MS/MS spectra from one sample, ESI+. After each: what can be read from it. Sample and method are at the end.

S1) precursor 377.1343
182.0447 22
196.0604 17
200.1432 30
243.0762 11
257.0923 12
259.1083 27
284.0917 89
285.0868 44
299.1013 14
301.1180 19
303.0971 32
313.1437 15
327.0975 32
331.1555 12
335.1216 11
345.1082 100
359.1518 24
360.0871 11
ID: C18H21N2O7+; most likely C18H20N2O7 as [M+H]+. No structure assigned. Eluted at 4.9 min.
Candidates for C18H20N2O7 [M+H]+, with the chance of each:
COC(=O)C1=C(C)NC(C)=C(C(=O)OC)C1c1ccc(OC)c([N+](=O)[O-])c1 0.10
other 0.90
Peaks:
345.1082 = C17H17N2O6+ (CH4O lost)
327.0975 = C17H15N2O5+ (CH6O2 lost)
303.0971 = C15H15N2O5+ (C3H6O2 lost)
301.1180 = C16H17N2O4+ (C2H4O3 lost)
285.0868 = C15H13N2O4+ (C3H8O3 lost)
284.0917 = C16H14NO4+ (C2H7NO3 lost)
259.1083 = C14H15N2O3+
257.0923 = C14H13N2O3+
243.0762 = C13H11N2O3+
200.1432 = C14H18N+
196.0604 = C9H10NO4+
182.0447 = C8H8NO4+

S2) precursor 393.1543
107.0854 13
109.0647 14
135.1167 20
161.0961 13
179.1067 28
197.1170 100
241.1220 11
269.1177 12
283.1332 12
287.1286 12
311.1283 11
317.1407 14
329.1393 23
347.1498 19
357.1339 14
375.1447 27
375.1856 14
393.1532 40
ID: C20H25O8+; most likely C20H24O8 as [M+H]+. No structure assigned. Eluted at 5.0 min.
Peaks:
393.1532 = precursor
375.1447 = C20H23O7+ (H2O lost)
357.1339 = C20H21O6+ (2 H2O lost)
347.1498 = C19H23O6+ (CH2O2 lost)
329.1393 = C19H21O5+ (CH2O2 + H2O lost)
311.1283 = C19H19O4+ (CH6O4 lost)
287.1286 = C17H19O4+
283.1332 = C18H19O3+
269.1177 = C17H17O3+
241.1220 = C16H17O2+
197.1170 = C11H17O3+
179.1067 = C11H15O2+
161.0961 = C11H13O+
135.1167 = C10H15+
109.0647 = C7H9O+
107.0854 = C8H11+

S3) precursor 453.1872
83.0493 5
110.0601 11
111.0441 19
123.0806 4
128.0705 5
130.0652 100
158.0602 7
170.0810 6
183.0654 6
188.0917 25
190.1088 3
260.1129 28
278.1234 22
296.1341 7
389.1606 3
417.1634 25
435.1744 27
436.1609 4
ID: Formula C21H28N2O9 ([M+H]+), rings plus double bonds: 9. No structure assigned. Eluted at 5.0 min.
Peaks:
296.1341 = C11H22NO8+
278.1234 = C11H20NO7+
260.1129 = C11H18NO6+
188.0917 = C8H14NO4+
183.0654 = C9H11O4+
170.0810 = C8H12NO3+
158.0602 = C10H8NO+
130.0652 = C9H8N+
128.0705 = C6H10NO2+
111.0441 = C6H7O2+
110.0601 = C6H8NO+
83.0493 = C5H7O+

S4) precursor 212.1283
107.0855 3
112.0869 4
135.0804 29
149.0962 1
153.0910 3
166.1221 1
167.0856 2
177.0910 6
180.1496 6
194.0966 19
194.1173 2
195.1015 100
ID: Composition C11H18NO3+; not identified further. Eluted at 5.0 min.
Peaks:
195.1015 = C11H15O3+ (NH3 lost)
177.0910 = C11H13O2+ (H2O + NH3 lost)
135.0804 = C9H11O+ (C2H7NO2 lost)

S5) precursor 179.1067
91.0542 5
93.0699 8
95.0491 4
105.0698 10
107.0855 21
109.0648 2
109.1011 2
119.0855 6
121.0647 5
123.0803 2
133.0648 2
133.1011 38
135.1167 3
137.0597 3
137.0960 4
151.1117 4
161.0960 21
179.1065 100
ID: Composition C11H15O2+; not identified further. Eluted at 5.0 min.
Peaks:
179.1065 = precursor
161.0960 = C11H13O+ (H2O lost)
151.1117 = C10H15O+ (CO lost)
137.0960 = C9H13O+ (C2H2O lost)
137.0597 = C8H9O2+ (C3H6 lost)
135.1167 = C10H15+ (CO2 lost)
133.1011 = C10H13+ (CH2O2 lost)
133.0648 = C9H9O+ (C2H6O lost)
123.0803 = C8H11O+ (C3H4O lost)
121.0647 = C8H9O+ (C3H6O lost)
119.0855 = C9H11+ (C2H4O2 lost)
109.1011 = C8H13+ (C3H2O2 lost)
109.0648 = C7H9O+ (C4H6O lost)
107.0855 = C8H11+ (C3H4O2 lost)
105.0698 = C8H9+ (C3H6O2 lost)
95.0491 = C6H7O+ (C5H8O lost)
93.0699 = C7H9+ (C4H6O2 lost)
91.0542 = C7H7+ (C4H8O2 lost)

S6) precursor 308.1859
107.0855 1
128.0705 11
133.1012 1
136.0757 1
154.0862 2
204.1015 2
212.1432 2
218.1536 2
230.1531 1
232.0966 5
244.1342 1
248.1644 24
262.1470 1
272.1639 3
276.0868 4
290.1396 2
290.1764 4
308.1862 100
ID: C17H26NO4+; most likely C17H25NO4 as [M+H]+. No structure assigned. Eluted at 5.0 min.
Peaks:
308.1862 = precursor
272.1639 = C17H22NO2+ (2 H2O lost)
248.1644 = C15H22NO2+ (C2H4O2 lost)
230.1531 = C15H20NO+ (C2H6O3 lost)
218.1536 = C14H20NO+ (C3H6O3 lost)
212.1432 = C15H18N+ (C2H8O4 lost)
204.1015 = C12H14NO2+
154.0862 = C8H12NO2+
136.0757 = C8H10NO+
133.1012 = C10H13+
128.0705 = C6H10NO2+
107.0855 = C8H11+

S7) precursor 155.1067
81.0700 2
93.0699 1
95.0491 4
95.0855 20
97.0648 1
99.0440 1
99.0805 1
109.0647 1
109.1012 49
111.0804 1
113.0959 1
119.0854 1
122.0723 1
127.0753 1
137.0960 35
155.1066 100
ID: C9H15O2+; most likely C9H14O2 as [M+H]+. No structure assigned. Eluted at 5.0 min.
Candidates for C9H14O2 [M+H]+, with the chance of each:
2-nonen-4-olide, CCCCCC1C=CC(=O)O1 0.43
2-butan-2-yl-2,3-dihydropyran-6-one, CCC(C)C1CC=CC(=O)O1 0.05
2-butyl-3-methyl-2H-furan-5-one, CCCCC1OC(=O)C=C1C 0.03
other 0.49
Peaks:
155.1066 = precursor
137.0960 = C9H13O+ (H2O lost)
109.1012 = C8H13+ (CH2O2 lost)
95.0855 = C7H11+ (C2H4O2 lost)
95.0491 = C6H7O+ (C3H8O lost)

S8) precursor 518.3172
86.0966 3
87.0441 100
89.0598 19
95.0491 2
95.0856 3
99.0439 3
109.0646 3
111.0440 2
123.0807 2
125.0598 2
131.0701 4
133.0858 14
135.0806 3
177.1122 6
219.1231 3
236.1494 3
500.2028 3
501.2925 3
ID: C22H48NO12+; most likely C22H44O12 as [M+NH4]+. No structure assigned. Likely class: Carboxylic acids and derivatives. Eluted at 5.0 min.
Candidates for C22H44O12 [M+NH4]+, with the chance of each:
CC(=O)OCCOCCOCCOCCOCCOCCOCCOCCOCCOCCO (in silico) 0.21
COC(=O)CCOCCOCCOCCOCCOCCOCCOCCOCCOCCO 0.03
other 0.76
Peaks:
177.1122 = C8H17O4+
133.0858 = C6H13O3+
89.0598 = C4H9O2+
87.0441 = C4H7O2+

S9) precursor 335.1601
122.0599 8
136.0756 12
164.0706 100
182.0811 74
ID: Composition C17H23N2O5+; not identified further. Eluted at 5.0 min.
Candidates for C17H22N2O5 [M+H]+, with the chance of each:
CC(=O)c1c(C)[nH]c(C(=O)N2CC3COCCC3(C(=O)O)C2)c1C 0.34
other 0.66
Peaks:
182.0811 = C9H12NO3+
164.0706 = C9H10NO2+
136.0756 = C8H10NO+
122.0599 = C7H8NO+

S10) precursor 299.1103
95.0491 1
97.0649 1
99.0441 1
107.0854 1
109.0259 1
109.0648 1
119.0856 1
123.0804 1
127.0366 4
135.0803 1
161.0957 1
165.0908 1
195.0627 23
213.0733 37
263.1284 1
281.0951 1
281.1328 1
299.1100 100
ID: C12H20NaO7+; most likely C12H20O7 as [M+Na]+. No structure assigned. Eluted at 5.0 min.
Candidates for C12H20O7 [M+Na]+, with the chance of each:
3R-[3R-(3R-Hydroxybutyryloxy)-butyryloxy)buteric acid, CC(O)CC(=O)OC(C)CC(=O)OC(C)CC(=O)O 0.49
other 0.51
Peaks:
299.1100 = precursor
213.0733 = C8H14NaO5+ (C4H6O2 lost)
195.0627 = C8H12NaO4+
127.0366 = C4H8NaO3+

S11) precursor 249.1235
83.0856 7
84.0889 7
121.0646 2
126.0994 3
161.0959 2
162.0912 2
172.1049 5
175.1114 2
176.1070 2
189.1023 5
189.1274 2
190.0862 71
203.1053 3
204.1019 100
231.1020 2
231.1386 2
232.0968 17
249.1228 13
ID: C13H17N2O3+; most likely C13H16N2O3 as [M+H]+. No structure assigned. Eluted at 5.0 min.
Candidates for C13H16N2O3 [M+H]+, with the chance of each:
2-(5-methoxy-1,3-dimethyl-2-oxoindol-3-yl)acetamide, COc1ccc2c(c1)C(C)(CC(N)=O)C(=O)N2C 0.30
other 0.70
Peaks:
249.1228 = precursor
232.0968 = C13H14NO3+ (NH3 lost)
204.1019 = C12H14NO2+ (CH3NO lost)
190.0862 = C11H12NO2+ (C2H5NO lost)
189.1023 = C11H13N2O+ (C2H4O2 lost)
83.0856 = C6H11+

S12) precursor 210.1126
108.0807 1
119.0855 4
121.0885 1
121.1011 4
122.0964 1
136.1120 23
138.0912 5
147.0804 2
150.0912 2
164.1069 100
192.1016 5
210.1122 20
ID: C11H16NO3+; most likely C11H15NO3 as [M+H]+. No structure assigned. Eluted at 5.0 min.
Peaks:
210.1122 = precursor
192.1016 = C11H14NO2+ (H2O lost)
164.1069 = C10H14NO+ (CH2O2 lost)
138.0912 = C8H12NO+ (C3H4O2 lost)
136.1120 = C9H14N+ (C2H2O3 lost)
119.0855 = C9H11+ (C2H5NO3 lost)

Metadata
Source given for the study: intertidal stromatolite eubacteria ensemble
Acquired on: Q Exactive
This injection: material: pool water (dissolved organic matter); method: C18 reverse phase, positive ESI, Q Exactive; site: S10; setting: stromatolite barrage pool
Study: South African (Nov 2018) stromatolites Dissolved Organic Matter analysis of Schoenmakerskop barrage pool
